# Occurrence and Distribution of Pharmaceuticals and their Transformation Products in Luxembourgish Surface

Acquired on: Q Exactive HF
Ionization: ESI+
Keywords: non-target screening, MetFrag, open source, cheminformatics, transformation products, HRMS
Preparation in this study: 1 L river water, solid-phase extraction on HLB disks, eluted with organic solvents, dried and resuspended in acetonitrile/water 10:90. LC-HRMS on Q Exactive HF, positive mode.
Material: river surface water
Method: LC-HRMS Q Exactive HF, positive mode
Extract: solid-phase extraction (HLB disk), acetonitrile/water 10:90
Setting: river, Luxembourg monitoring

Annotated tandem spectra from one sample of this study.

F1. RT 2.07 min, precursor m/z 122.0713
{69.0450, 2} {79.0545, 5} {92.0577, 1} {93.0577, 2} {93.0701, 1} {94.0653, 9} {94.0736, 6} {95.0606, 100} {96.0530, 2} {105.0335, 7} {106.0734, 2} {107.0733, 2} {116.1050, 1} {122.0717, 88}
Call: Composition C6H8N3+; not identified further. Estimated probability 1.00.

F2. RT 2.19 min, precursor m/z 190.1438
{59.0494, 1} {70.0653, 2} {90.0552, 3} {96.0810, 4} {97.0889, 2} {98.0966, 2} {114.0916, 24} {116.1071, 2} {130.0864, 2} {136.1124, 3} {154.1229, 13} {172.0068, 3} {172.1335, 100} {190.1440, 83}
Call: Likely formula C9H19NO3 ([M+H]+, ion C9H20NO3+). Estimated probability 0.98.

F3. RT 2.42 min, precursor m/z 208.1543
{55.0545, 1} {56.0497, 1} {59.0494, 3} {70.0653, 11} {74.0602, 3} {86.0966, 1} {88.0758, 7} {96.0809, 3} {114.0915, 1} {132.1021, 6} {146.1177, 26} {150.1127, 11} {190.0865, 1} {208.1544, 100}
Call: Composition C9H22NO4+; not identified further. Estimated probability 1.00.

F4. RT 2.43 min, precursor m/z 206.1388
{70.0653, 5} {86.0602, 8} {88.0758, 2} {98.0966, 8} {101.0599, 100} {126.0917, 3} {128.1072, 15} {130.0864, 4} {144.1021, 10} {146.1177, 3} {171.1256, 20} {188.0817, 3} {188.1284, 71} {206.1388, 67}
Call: Likely formula C9H19NO4 ([M+H]+, ion C9H20NO4+). Estimated probability 0.95.

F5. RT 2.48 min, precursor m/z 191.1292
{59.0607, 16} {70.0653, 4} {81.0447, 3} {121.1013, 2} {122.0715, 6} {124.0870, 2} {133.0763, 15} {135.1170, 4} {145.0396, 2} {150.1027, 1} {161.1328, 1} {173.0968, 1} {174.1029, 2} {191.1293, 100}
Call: Composition C10H15N4+; not identified further. Estimated probability 0.91.

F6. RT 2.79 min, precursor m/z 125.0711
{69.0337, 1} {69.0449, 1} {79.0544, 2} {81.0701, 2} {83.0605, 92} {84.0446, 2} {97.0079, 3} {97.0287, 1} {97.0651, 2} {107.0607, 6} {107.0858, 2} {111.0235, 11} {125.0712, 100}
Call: Likely formula C6H8N2O ([M+H]+, ion C6H9N2O+). Estimated probability 0.88.
Chance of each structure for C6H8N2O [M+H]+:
  1-(1-methylimidazol-2-yl)ethanone, CC(=O)c1nccn1C (0.06)
  1-(1,4-dihydropyrazin-2-yl)ethanone, CC(=O)C1=CNC=CN1 (0.03)
  1-(4-methyl-4H-pyrazol-3-yl)ethanone, CC(=O)C1=NN=CC1C (0.03)
  none of these (0.88)

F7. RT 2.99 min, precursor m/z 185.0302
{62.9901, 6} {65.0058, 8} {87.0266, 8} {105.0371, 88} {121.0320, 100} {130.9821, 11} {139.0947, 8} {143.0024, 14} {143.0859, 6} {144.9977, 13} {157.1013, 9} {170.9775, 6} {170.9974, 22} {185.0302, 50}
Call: Likely formula C5H12O3S2 ([M+H]+, ion C5H13O3S2+). Estimated probability 0.93.
Chance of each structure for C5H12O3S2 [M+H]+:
  1-methylsulfinyl-3-methylsulfonylpropane, CS(=O)CCCS(C)(=O)=O (0.10)
  none of these (0.90)

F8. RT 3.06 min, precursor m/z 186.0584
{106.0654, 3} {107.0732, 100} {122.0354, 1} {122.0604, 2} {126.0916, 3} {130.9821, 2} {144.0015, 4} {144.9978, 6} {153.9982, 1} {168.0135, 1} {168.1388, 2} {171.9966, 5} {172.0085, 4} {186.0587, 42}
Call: Likely formula C8H11NO2S ([M+H]+, ion C8H12NO2S+). Estimated probability 0.96.

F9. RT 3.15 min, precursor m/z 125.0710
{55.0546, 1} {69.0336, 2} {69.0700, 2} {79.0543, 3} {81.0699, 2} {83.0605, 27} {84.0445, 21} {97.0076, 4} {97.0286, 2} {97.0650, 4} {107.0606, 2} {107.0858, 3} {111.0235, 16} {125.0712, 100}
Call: Composition C6H9N2O+; not identified further. Estimated probability 1.00.

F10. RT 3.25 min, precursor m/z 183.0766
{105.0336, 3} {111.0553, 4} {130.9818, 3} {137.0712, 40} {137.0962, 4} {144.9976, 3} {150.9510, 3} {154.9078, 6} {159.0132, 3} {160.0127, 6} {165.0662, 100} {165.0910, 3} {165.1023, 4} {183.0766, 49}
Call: Composition C8H11N2O3+; not identified further. Estimated probability 1.00.

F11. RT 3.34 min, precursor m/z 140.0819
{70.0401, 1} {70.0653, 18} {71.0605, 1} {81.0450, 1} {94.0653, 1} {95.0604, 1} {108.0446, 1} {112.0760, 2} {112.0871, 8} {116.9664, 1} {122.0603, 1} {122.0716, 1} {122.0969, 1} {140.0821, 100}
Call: Composition C6H10N3O+; not identified further. Estimated probability 1.00.

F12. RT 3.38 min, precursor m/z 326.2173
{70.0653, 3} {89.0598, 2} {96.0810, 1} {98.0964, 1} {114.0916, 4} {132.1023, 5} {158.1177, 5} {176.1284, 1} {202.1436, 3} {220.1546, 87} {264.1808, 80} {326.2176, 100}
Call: Composition C14H32NO7+; not identified further. Likely class: Benzene and substituted derivatives. Estimated probability 0.99.

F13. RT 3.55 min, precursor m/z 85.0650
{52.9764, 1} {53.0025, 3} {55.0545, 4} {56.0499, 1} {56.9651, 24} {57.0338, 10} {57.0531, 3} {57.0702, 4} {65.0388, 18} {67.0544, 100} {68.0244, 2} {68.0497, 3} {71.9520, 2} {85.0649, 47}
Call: Likely formula C5H8O ([M+H]+, ion C5H9O+). Estimated probability 0.98.
Chance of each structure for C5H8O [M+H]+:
  Cyclopentanone, O=C1CCCC1 (0.33)
  none of these (0.67)

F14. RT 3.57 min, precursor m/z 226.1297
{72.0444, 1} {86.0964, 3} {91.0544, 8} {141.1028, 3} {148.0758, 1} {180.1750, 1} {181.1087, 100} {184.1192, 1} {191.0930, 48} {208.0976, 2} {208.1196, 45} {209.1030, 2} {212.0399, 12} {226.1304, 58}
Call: Likely formula C9H15N5O2 ([M+H]+, ion C9H16N5O2+). Estimated probability 0.98.

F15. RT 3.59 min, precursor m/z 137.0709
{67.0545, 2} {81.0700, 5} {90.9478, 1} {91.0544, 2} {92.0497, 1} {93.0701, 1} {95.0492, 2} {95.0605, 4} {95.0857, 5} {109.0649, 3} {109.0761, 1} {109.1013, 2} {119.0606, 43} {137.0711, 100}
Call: Composition C7H9N2O+; not identified further. Estimated probability 1.00.

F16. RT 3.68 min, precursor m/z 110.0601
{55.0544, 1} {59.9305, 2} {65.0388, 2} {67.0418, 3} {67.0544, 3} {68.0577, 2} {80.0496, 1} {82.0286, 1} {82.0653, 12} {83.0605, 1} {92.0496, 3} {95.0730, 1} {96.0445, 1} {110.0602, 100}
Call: Likely formula C6H7NO ([M+H]+, ion C6H8NO+). Estimated probability 0.72.

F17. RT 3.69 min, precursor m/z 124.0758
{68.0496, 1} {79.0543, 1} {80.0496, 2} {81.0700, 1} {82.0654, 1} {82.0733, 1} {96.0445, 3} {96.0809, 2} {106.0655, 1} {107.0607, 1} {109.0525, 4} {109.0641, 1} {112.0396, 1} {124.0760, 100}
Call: Composition C7H10NO+; not identified further. Estimated probability 0.99.

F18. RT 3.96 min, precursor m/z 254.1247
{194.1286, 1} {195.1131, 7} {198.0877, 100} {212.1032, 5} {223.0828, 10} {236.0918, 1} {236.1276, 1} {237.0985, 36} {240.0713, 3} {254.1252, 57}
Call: Likely formula C10H15N5O3 ([M+H]+, ion C10H16N5O3+). Estimated probability 0.88.

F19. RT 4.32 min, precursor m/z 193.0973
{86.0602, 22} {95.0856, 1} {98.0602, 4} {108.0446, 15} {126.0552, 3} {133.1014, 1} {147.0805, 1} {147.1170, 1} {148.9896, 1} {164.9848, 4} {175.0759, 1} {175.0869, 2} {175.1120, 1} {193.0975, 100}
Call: Composition C10H13N2O2+; not identified further. Estimated probability 0.99.

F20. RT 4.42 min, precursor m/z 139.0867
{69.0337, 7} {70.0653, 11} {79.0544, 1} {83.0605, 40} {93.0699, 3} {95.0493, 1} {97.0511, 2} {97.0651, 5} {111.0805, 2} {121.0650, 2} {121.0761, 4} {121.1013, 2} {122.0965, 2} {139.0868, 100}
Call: Composition C7H11N2O+; not identified further. Estimated probability 1.00.

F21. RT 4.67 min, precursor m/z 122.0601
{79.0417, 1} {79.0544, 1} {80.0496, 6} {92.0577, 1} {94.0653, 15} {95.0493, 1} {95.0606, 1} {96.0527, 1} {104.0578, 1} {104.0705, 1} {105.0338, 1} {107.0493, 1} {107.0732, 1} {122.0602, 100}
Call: Composition C7H8NO+; not identified further. Estimated probability 1.00.

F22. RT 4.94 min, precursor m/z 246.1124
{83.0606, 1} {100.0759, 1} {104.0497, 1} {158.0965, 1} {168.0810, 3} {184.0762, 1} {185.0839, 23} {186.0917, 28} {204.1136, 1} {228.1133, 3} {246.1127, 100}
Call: Composition C14H16NO3+; not identified further. Estimated probability 0.99.

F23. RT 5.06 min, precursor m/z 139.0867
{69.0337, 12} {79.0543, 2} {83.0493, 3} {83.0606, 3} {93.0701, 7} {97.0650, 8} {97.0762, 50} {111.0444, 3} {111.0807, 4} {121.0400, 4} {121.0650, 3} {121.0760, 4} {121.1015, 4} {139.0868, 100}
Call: Composition C7H11N2O+; not identified further. Estimated probability 0.99.

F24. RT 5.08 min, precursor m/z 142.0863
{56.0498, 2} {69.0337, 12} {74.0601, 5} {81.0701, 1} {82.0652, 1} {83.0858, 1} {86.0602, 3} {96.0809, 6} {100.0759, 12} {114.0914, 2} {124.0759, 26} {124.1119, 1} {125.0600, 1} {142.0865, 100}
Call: Composition C7H12NO2+; not identified further. Estimated probability 0.99.
Chance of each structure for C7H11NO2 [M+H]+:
  1-(2-oxopropyl)pyrrolidin-2-one, CC(=O)CN1CCCC1=O (0.33)
  none of these (0.67)

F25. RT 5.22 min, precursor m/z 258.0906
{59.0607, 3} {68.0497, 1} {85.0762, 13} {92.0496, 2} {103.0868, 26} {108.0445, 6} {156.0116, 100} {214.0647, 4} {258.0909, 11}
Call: Likely formula C10H15N3O3S ([M+H]+, ion C10H16N3O3S+). Likely class: Benzene and substituted derivatives. Estimated probability 0.99.

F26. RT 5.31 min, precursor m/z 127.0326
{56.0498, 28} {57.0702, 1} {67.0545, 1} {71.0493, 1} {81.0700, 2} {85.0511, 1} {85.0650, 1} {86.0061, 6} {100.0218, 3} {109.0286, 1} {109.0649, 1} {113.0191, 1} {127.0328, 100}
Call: Composition C5H7N2S+; not identified further. Estimated probability 1.00.

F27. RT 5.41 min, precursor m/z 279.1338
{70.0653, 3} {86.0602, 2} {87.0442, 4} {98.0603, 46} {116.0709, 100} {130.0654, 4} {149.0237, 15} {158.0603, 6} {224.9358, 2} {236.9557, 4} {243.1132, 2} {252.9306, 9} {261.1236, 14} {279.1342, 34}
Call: Likely formula C14H18N2O4 ([M+H]+, ion C14H19N2O4+). Estimated probability 0.78.

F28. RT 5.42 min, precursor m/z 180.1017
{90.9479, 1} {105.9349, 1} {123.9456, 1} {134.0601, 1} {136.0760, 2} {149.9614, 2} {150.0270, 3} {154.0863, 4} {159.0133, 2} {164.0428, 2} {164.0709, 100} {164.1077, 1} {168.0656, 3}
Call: Composition C10H14NO2+; not identified further. Estimated probability 0.98.

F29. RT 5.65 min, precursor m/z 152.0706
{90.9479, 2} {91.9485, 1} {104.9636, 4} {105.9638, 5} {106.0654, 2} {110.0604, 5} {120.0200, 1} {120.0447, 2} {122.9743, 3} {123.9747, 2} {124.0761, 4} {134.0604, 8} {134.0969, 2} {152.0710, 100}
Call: Composition C8H10NO2+; not identified further. Estimated probability 1.00.
Chance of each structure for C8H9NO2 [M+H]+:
  Acetaminophen, CC(=O)Nc1ccc(O)cc1 (0.06)
  2,6,7,8-tetrahydro-1,2-benzoxazin-5-one, O=C1CCCC2=C1C=CNO2 (0.04)
  none of these (0.90)

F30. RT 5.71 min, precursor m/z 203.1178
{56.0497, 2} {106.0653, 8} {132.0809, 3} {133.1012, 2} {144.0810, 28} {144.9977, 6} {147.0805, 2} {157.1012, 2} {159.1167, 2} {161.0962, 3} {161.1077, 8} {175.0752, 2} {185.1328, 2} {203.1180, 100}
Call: Composition C12H15N2O+; not identified further. Estimated probability 1.00.

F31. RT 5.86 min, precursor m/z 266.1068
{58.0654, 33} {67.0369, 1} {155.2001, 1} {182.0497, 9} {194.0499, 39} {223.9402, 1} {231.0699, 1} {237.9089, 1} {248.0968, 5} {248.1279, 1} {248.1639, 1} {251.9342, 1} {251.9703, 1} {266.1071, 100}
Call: Likely formula C11H15N5OS ([M+H]+, ion C11H16N5OS+). Estimated probability 0.76.
Chance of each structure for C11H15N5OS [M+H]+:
  CSc1nc(NCC=C(C)CO)c2[nH]cnc2n1 (0.49)
  none of these (0.51)

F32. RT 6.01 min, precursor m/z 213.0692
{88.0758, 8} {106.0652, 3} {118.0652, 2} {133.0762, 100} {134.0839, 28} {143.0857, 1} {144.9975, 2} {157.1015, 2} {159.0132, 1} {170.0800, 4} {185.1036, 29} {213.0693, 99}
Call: Likely formula C9H12N2O2S ([M+H]+, ion C9H13N2O2S+). Estimated probability 0.93.

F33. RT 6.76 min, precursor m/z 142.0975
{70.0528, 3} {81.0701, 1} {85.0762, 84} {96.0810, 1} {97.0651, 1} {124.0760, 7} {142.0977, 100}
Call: Composition C6H12N3O+; not identified further. May be an in-source fragment. Estimated probability 1.00.
